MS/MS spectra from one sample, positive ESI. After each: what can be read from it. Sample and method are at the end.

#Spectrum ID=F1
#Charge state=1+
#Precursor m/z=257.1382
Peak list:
101.0602 618 = C5H9O2+, 107.0859 128 = C8H11+, 109.0652 249 = C7H9O+, 111.0444 549 = C6H7O2+, 111.0808 646 = C7H11O+, 113.0600 848 = C6H9O2+, 119.0858 114 = C9H11+, 127.0392 129 = C6H7O3+, 133.1013 114 = C10H13+, 147.1169 209 = C11H15+
151.0754 104 = C9H11O2+, 151.1118 339 = C10H15O+, 165.0548 106, 165.0911 109 = C10H13O2+, 175.1118 351 = C12H15O+, 179.0703 165 = C10H11O3+, 179.1065 176 = C11H15O2+, 183.1019 151 = C10H15O3+, 193.1224 1000 = C12H17O2+, 197.0810 138 = C10H13O4+
197.1175 344 = C11H17O3+, 203.1065 194 = C13H15O2+, 211.1327 341 = C12H19O3+, 215.1485 389, 221.1172 632 = C13H17O3+, 225.0758 162, 239.1278 536 = C13H19O4+, 257.1376 146 = C13H21O5+ precursor
END
Composition C13H21O5+; not identified further. Confidence 0.99. Eluted at 4.8 min.

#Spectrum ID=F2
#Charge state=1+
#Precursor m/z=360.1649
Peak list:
99.0446 191 = C5H7O2+, 109.0651 223 = C7H9O+, 155.0705 191 = C8H11O3+, 205.0867 212, 219.1018 349 = C13H15O3+, 220.9286 302, 220.9445 390, 220.9565 194, 237.1125 313 = C13H17O4+, 247.0968 289 = C14H15O4+
265.1063 444, 268.1187 208 = C13H18NO5+, 279.0870 243 = C14H15O6+, 279.1232 279 = C15H19O5+, 283.1173 363 = C14H19O6+, 293.1021 358 = C15H17O6+, 297.1335 370 = C15H21O6+, 300.1243 267, 301.6931 180, 307.1179 259 = C16H19O6+
311.1121 492, 319.1166 243, 325.0915 279, 325.1280 1000 = C16H21O7+, 328.1381 250, 342.0984 189, 342.1720 219, 343.1383 670
END
Composition C16H26NO8+; not identified further. Confidence 1.00. Eluted at 4.8 min.

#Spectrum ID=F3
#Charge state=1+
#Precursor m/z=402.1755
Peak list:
191.1072 191 = C12H15O2+, 203.1069 193 = C13H15O2+, 220.9385 638, 220.9719 205, 231.1016 268, 233.0807 198, 247.0962 276, 261.1121 269 = C15H17O4+, 271.0960 233, 275.0913 320 = C15H15O5+
293.1021 314 = C15H17O6+, 293.1385 268 = C16H21O5+, 303.1227 271 = C17H19O5+, 307.1168 552, 321.0975 265 = C16H17O7+, 321.1336 419 = C17H21O6+, 325.1285 317 = C16H21O7+, 335.1123 619 = C17H19O7+, 339.1070 297, 339.1440 465 = C17H23O7+
349.1284 350 = C18H21O7+, 353.1230 573 = C17H21O8+, 361.1269 255, 367.1025 485, 367.1388 1000 = C18H23O8+, 367.1754 194, 385.1123 277, 385.1499 514 = C18H25O9+
END
Likely formula C18H24O9 ([M+NH4]+, ion C18H28NO9+). Confidence 0.93. Eluted at 4.8 min.

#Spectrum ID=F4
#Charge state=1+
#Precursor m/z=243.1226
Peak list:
95.0497 59 = C6H7O+, 105.0703 61 = C8H9+, 109.0652 67 = C7H9O+, 111.0445 103 = C6H7O2+, 119.0858 113 = C9H11+, 123.0807 149 = C8H11O+, 137.0597 58 = C8H9O2+, 137.0961 86 = C9H13O+, 147.0805 300 = C10H11O+, 151.0754 233 = C9H11O2+
165.0547 63 = C9H9O3+, 165.0911 797 = C10H13O2+, 167.0705 83 = C9H11O3+, 169.0759 108, 169.0862 224 = C9H13O3+, 175.0754 140 = C11H11O2+, 183.0655 61 = C9H11O4+, 183.1017 466 = C10H15O3+, 183.1157 64, 193.0860 715 = C11H13O3+
197.0960 59, 197.1175 93 = C11H17O3+, 207.1018 78 = C12H15O3+, 211.0965 1000 = C11H15O4+, 215.1068 75, 225.1124 115 = C12H17O4+, 229.1075 55 = C11H17O5+, 243.1234 78 = C12H19O5+ precursor
END
Likely formula C12H18O5 ([M+H]+, ion C12H19O5+). Confidence 0.96. Eluted at 4.9 min.

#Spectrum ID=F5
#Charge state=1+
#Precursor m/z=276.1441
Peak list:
107.0495 57 = C7H7O+, 153.0546 57, 167.0702 1000 = C9H11O3+, 227.0912 298 = C11H15O5+, 241.1069 226 = C12H17O5+
END
Likely formula C12H18O6 ([M+NH4]+, ion C12H22NO6+). Confidence 0.99. Eluted at 4.9 min.

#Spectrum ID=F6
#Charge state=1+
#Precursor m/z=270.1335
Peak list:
136.0757 76 = C8H10NO+, 154.0862 53 = C8H12NO2+, 196.0968 1000 = C10H14NO3+, 210.1124 54 = C11H16NO3+, 238.1073 114 = C12H16NO4+, 270.1336 438 = C13H20NO5+ precursor
END
Composition C13H20NO5+; not identified further. Confidence 1.00. Eluted at 4.9 min.

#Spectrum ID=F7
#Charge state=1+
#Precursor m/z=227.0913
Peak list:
107.0495 260 = C7H7O+, 153.0546 227 = C8H9O3+, 167.0703 1000 = C9H11O3+
END
Composition C11H15O5+; not identified further. Confidence 1.00. Possibly an in-source product of F5. Eluted at 4.9 min.

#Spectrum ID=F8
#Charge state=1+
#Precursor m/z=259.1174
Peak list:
107.0495 120 = C7H7O+, 153.0545 90 = C8H9O3+, 167.0703 1000 = C9H11O3+, 227.0914 121 = C11H15O5+
END
Likely formula C12H18O6 ([M+H]+, ion C12H19O6+). Confidence 0.96. Eluted at 4.9 min.

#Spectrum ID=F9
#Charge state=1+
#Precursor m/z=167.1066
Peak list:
57.0343 153 = C3H5O+, 79.0549 142 = C6H7+, 84.9603 208, 93.0704 252 = C7H9+, 95.0496 147 = C6H7O+, 102.9707 62, 105.0703 208 = C8H9+, 107.0495 277 = C7H7O+, 107.0859 741 = C8H11+, 109.0651 74 = C7H9O+
111.0808 46 = C7H11O+, 121.1014 361 = C9H13+, 125.0963 41 = C8H13O+, 131.0856 110 = C10H11+, 149.0961 1000 = C10H13O+, 167.1067 589 = C10H15O2+ precursor
END
Composition C10H15O2+; not identified further. Confidence 1.00. Eluted at 5.0 min.

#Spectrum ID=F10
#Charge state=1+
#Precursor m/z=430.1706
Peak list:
231.1018 204 = C14H15O3+, 243.1017 208, 271.1326 222 = C17H19O3+, 289.1071 293 = C16H17O5+, 301.6988 239, 303.0865 186 = C16H15O6+, 303.1226 185 = C17H19O5+, 307.1179 200 = C16H19O6+, 317.1022 224 = C17H17O6+, 317.1385 225 = C18H21O5+
331.1182 202 = C18H19O6+, 335.1118 448, 349.0919 227 = C17H17O8+, 349.1275 519, 349.1655 249, 353.1239 204 = C17H21O8+, 363.1075 373 = C18H19O8+, 363.1447 219, 367.1382 442, 377.1231 383 = C19H21O8+
377.1599 269, 381.1182 389 = C18H21O9+, 389.1217 312, 395.1337 1000 = C19H23O9+, 395.1690 442, 398.1425 310, 413.1436 633, 413.1781 252
END
Likely formula C19H24O10 ([M+NH4]+, ion C19H28NO10+). Confidence 0.93. Eluted at 5.0 min.

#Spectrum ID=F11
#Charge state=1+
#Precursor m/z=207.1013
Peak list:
99.0445 63 = C5H7O2+, 119.0858 48 = C9H11+, 121.0650 68 = C8H9O+, 147.0805 100 = C10H11O+, 149.0598 1000 = C9H9O2+, 161.0961 59 = C11H13O+, 165.0911 90 = C10H13O2+, 189.0910 121 = C12H13O2+, 207.1012 550 = C12H15O3+ precursor
END
Composition C12H15O3+; not identified further. Confidence 0.99. Eluted at 5.0 min.

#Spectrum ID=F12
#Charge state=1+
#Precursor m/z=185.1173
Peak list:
57.0343 394 = C3H5O+, 79.0548 105 = C6H7+, 81.0705 52 = C6H9+, 93.0704 245 = C7H9+, 95.0496 119 = C6H7O+, 105.0703 185 = C8H9+, 107.0859 546 = C8H11+, 111.0444 59 = C6H7O2+, 111.0808 140 = C7H11O+, 121.0650 51 = C8H9O+
121.1014 368 = C9H13+, 123.0806 49 = C8H11O+, 125.0599 63 = C7H9O2+, 125.0962 64 = C8H13O+, 131.0856 77 = C10H11+, 139.0754 211 = C8H11O2+, 139.1117 67 = C9H15O+, 149.0961 1000 = C10H13O+, 153.0005 56, 153.0547 63
167.0704 109, 167.1067 803 = C10H15O2+, 185.1172 107 = C10H17O3+ precursor
END
Likely formula C10H16O3 ([M+H]+, ion C10H17O3+). Confidence 0.82. Eluted at 5.0 min.

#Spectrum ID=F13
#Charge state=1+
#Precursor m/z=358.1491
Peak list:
123.0808 220 = C8H11O+, 191.1068 166 = C12H15O2+, 217.0864 228 = C13H13O3+, 233.1174 165 = C14H17O3+, 235.0967 272 = C13H15O4+, 245.0811 167 = C14H13O4+, 245.1177 173 = C15H17O3+, 263.0912 325 = C14H15O5+, 263.1281 241 = C15H19O4+, 266.1019 188 = C13H16NO5+
277.1075 350 = C15H17O5+, 280.1188 293 = C14H18NO5+, 281.1019 291 = C14H17O6+, 291.0865 184 = C15H15O6+, 291.1227 171, 295.1175 557 = C15H19O6+, 298.1286 168 = C14H20NO6+, 301.6913 341, 305.1017 166 = C16H17O6+, 305.1385 268
308.1135 319 = C15H18NO6+, 309.0968 381 = C15H17O7+, 309.1337 168, 323.1135 681 = C16H19O7+, 323.1487 617, 326.1243 474 = C15H20NO7+, 341.1232 1000 = C16H21O8+, 341.1594 470
END
Composition C16H24NO8+; not identified further. Confidence 1.00. Eluted at 5.0 min.

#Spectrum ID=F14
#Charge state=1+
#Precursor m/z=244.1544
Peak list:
145.1010 49 = C11H13+, 163.1119 106 = C11H15O+, 169.0860 71 = C9H13O3+, 181.1223 59 = C11H17O2+, 191.1067 208 = C12H15O2+, 209.1173 1000 = C12H17O3+, 212.0912 48, 216.1013 72, 219.8910 49, 227.1278 671 = C12H19O4+
244.1545 57 = C12H22NO4+ precursor
END
Composition C12H22NO4+; not identified further. Confidence 1.00. Eluted at 5.1 min.

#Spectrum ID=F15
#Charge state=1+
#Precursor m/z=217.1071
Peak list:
97.0653 260 = C6H9O+, 111.0445 211 = C6H7O2+, 125.0599 1000 = C7H9O2+, 143.0704 81 = C7H11O3+, 153.0547 985 = C8H9O3+, 157.0861 326 = C8H13O3+, 157.1011 52, 171.0653 53 = C8H11O4+, 185.0810 193 = C9H13O4+
END
Likely formula C10H16O5 ([M+H]+, ion C10H17O5+). Confidence 0.98. Eluted at 5.1 min.
Possible structures for C10H16O5 [M+H]+ (probability): dimethyl 4-oxooctanedioate, COC(=O)CCCC(=O)CCC(=O)OC, p=0.06; dimethyl 3-acetylhexanedioate, COC(=O)CCC(CC(=O)OC)C(C)=O, p=0.04; none of these, p=0.90

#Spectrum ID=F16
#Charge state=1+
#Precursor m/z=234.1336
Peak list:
97.0653 135 = C6H9O+, 111.0443 108 = C6H7O2+, 125.0599 604 = C7H9O2+, 143.0703 70 = C7H11O3+, 153.0547 1000 = C8H9O3+, 157.0860 344 = C8H13O3+, 160.0758 49, 171.1020 108 = C9H15O3+, 174.0912 95, 174.0994 56
185.0809 942 = C9H13O4+, 188.1067 52, 188.1155 44, 192.1016 49, 193.0856 48, 202.0867 109, 206.0809 56, 206.1172 62, 216.1007 96, 217.1069 73 = C10H17O5+
219.0262 200
END
Likely formula C10H16O5 ([M+NH4]+, ion C10H20NO5+). Confidence 0.95. Eluted at 5.1 min.
Possible structures for C10H16O5 [M+NH4]+ (probability): dimethyl 3-acetylhexanedioate, COC(=O)CCC(CC(=O)OC)C(C)=O, p=0.07; dimethyl 4-oxooctanedioate, COC(=O)CCCC(=O)CCC(=O)OC, p=0.04; none of these, p=0.89

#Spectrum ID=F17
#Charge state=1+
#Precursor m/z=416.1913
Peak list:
81.0705 79 = C6H9+, 109.0653 58 = C7H9O+, 111.0444 133 = C6H7O2+, 127.0758 49 = C7H11O2+, 135.0441 52 = C8H7O2+, 137.0598 231 = C8H9O2+, 149.0600 66 = C9H9O2+, 153.0548 43 = C8H9O3+, 155.0703 589 = C8H11O3+, 167.0704 144 = C9H11O3+
177.0547 57 = C10H9O3+, 195.0653 258 = C10H11O4+, 213.0758 183 = C10H13O5+, 217.9802 76, 227.0914 189 = C11H15O5+, 245.1020 1000 = C11H17O6+, 303.1221 40, 349.1283 61 = C18H21O7+, 363.1437 66 = C19H23O7+, 367.1386 51 = C18H23O8+
381.1185 59, 381.1542 165 = C19H25O8+, 399.1286 41, 399.1647 161 = C19H27O9+, 416.1861 84
END
Likely formula C19H26O9 ([M+NH4]+, ion C19H30NO9+). Confidence 0.99. Eluted at 5.1 min.

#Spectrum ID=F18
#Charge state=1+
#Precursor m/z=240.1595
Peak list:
85.0289 42 = C4H5O2+, 95.0858 44 = C7H11+, 121.1014 71 = C9H13+, 123.0806 269 = C8H11O+, 124.0759 101, 137.0962 67 = C9H13O+, 162.0912 61 = C10H12NO+, 163.1118 186 = C11H15O+, 165.0912 488 = C10H13O2+, 166.0863 315 = C9H12NO2+
180.0654 42, 180.1017 125 = C10H14NO2+, 181.1223 491 = C11H17O2+, 184.0241 481, 198.1124 144 = C10H16NO3+, 205.1224 262 = C13H17O2+, 208.0599 145, 208.0963 103, 216.8181 97, 216.8314 159
222.1119 73, 222.1206 56, 222.1483 65 = C13H20NO2+, 223.1328 1000 = C13H19O3+, 226.0348 298, 240.1591 229 = C13H22NO3+ precursor
END
Composition C13H22NO3+; not identified further. Confidence 1.00. Eluted at 5.1 min.

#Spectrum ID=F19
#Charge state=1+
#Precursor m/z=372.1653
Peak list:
109.0651 155 = C7H9O+, 137.0964 161 = C9H13O+, 163.0754 152 = C10H11O2+, 217.0858 189, 231.1016 247 = C14H15O3+, 245.0814 157 = C14H13O4+, 249.1121 239 = C14H17O4+, 259.0973 213 = C15H15O4+, 263.0916 180 = C14H15O5+, 268.1179 180 = C13H18NO5+
277.1068 428 = C15H17O5+, 280.1176 141 = C14H18NO5+, 291.1226 288 = C16H19O5+, 291.1591 230, 294.0987 205 = C14H16NO6+, 295.1175 216 = C15H19O6+, 301.6885 161, 305.1027 312 = C16H17O6+, 308.1132 180 = C15H18NO6+, 309.1337 436 = C16H21O6+
319.1178 279 = C17H19O6+, 322.1294 181 = C16H20NO6+, 323.1125 457 = C16H19O7+, 337.1280 1000 = C17H21O7+, 337.1640 326, 340.1397 406 = C16H22NO7+, 355.1387 763 = C17H23O8+, 372.1641 243 = C17H26NO8+ precursor
END
Composition C17H26NO8+; not identified further. Confidence 1.00. Eluted at 5.2 min.

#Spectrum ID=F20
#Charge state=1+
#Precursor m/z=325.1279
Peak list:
119.0857 150 = C9H11+, 145.1012 161 = C11H13+, 147.0805 219 = C10H11O+, 159.0806 190 = C11H11O+, 161.0962 178 = C11H13O+, 163.0755 146 = C10H11O2+, 173.0962 203 = C12H13O+, 177.0911 199 = C11H13O2+, 187.0753 197 = C12H11O2+, 191.0701 147 = C11H11O3+
191.1068 224 = C12H15O2+, 201.0912 205 = C13H13O2+, 203.1068 191 = C13H15O2+, 205.0861 266 = C12H13O3+, 219.1016 393 = C13H15O3+, 229.0857 150 = C14H13O3+, 233.0807 274 = C13H13O4+, 233.1172 197 = C14H17O3+, 247.0966 477 = C14H15O4+, 247.1332 151 = C15H19O3+
261.1121 254 = C15H17O4+, 265.1072 401 = C14H17O5+, 275.0915 232 = C15H15O5+, 279.1230 311 = C15H19O5+, 293.1009 351, 307.1163 319, 307.1540 270, 325.1271 1000 = C16H21O7+ precursor
END
Composition C16H21O7+; not identified further. Confidence 1.00. Eluted at 5.2 min.

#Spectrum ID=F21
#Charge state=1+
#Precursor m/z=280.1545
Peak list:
113.0598 42 = C6H9O2+, 145.1008 55 = C11H13+, 159.1163 65 = C12H15+, 160.0754 59 = C10H10NO+, 174.0913 46 = C11H12NO+, 176.1068 40 = C11H14NO+, 188.1070 784 = C12H14NO+, 192.1014 60 = C11H14NO2+, 202.0856 55, 202.1226 270 = C13H16NO+
206.0809 119 = C11H12NO3+, 206.1168 71, 220.0592 72, 220.0958 184, 220.1324 56, 230.0801 73, 230.1167 63, 231.1221 51, 234.1112 120, 234.1483 58
248.0549 246, 248.0913 324, 248.1274 151, 257.0692 63, 262.1069 187, 262.1437 1000 = C15H20NO3+, 280.1536 602 = C15H22NO4+ precursor
END
Composition C15H22NO4+; not identified further. Confidence 0.98. Eluted at 5.2 min.

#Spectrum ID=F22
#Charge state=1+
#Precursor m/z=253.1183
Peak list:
121.1014 8 = C9H13+, 133.0763 7 = C8H9N2+, 133.1012 13 = C10H13+, 147.0554 8 = C8H7N2O+, 147.0806 9 = C10H11O+, 161.0710 151 = C9H9N2O+, 165.0911 8 = C10H13O2+, 175.0753 10 = C11H11O2+, 179.0703 9 = C10H11O3+, 189.0658 37 = C10H9N2O2+
193.0860 27 = C11H13O3+, 193.0973 64 = C10H13N2O2+, 194.1051 43 = C10H14N2O2+•, 207.1019 9, 216.2095 43, 221.0921 118 = C11H13N2O3+, 235.1327 7, 253.1183 1000 = C12H17N2O4+ precursor
END
Likely formula C12H16N2O4 ([M+H]+, ion C12H17N2O4+). Confidence 0.97. Eluted at 5.3 min.
Possible structures for C12H16N2O4 [M+H]+ (probability): methyl 3-[5-(3-methoxy-3-oxopropyl)pyrazin-2-yl]propanoate, COC(=O)CCc1cnc(CCC(=O)OC)cn1, p=0.11; none of these, p=0.89

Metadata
Species named by the depositors: Synechococcus and Environmental
Instrument: Q-Exactive HF
Preparation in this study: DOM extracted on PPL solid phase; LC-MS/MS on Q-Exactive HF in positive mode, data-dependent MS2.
Method: Q-Exactive HF, positive mode, MS2
Study: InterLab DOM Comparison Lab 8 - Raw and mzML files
